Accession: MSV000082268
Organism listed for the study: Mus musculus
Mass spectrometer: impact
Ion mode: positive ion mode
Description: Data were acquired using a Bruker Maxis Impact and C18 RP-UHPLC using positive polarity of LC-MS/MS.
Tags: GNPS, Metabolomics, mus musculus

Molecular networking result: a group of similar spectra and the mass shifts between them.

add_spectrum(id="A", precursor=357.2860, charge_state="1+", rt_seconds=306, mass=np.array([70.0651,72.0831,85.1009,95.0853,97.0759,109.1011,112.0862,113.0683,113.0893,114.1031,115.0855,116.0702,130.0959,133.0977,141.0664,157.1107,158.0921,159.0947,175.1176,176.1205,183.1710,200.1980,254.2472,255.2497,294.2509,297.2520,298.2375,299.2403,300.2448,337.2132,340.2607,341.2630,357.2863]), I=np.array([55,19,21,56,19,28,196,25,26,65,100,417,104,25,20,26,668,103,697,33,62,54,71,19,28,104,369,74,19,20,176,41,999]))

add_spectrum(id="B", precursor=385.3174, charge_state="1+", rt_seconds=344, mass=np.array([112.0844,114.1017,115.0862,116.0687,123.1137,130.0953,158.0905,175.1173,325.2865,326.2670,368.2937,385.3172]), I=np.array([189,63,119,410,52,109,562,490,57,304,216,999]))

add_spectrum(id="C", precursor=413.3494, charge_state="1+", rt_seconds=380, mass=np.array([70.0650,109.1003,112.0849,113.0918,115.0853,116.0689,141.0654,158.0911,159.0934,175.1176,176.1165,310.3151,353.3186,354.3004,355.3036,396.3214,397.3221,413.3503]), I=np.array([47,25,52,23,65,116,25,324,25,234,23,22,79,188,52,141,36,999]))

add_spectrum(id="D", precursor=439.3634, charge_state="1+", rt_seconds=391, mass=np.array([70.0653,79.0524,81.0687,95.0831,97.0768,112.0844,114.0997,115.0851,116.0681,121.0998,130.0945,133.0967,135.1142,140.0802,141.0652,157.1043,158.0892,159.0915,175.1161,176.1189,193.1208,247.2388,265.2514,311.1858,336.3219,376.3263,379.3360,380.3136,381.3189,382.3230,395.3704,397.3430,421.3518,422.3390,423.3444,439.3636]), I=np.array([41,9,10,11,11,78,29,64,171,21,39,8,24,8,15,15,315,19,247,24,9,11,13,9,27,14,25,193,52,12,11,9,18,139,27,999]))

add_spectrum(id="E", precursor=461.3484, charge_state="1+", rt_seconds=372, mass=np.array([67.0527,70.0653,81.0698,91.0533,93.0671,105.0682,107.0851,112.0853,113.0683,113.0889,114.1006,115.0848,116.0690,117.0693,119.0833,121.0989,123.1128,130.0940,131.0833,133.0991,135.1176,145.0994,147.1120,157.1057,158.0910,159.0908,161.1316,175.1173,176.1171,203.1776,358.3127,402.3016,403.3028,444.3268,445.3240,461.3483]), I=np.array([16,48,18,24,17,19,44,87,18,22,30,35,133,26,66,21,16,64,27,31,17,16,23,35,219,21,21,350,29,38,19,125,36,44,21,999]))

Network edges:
D - A: 82.0773 (+C6H10)
D - C: 26.0139 (+C2H2)
D - B: 54.0460 (+C4H6)
E - A: 104.0623 (+C8H8)

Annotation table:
D: [M+H]+ of FA 18:1 amide of arginine, C24H46N4O3; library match, given at the level the spectrum supports. Class: N-acyl amide.
A: C18H36N4O3, seen as [M+H]+. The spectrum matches Arg-C12:0, C(CC)CCCCCCCCC(=O)NC(CCCN=C(N)N)C(=O)O (MSI level 2). Chain isomers are possible. (Organic acids and derivatives / Carboxylic acids and derivatives)
C: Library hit: C16:0 N-Acyl Arginine; C22H44N4O3; [M+H]+; C(=O)(O)C(CCCN=C(N)N)NC(=O)CCCCCCCCCCCCCCC. Branching and double-bond position are not determined by this spectrum.
B: C20H41N4O3+; most likely C20H40N4O3 as [M+H]+. No structure assigned.
E: Lipid FA 20:4 amide of arginine (C26H44N4O3, [M+H]+), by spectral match. (N-acyl amide)
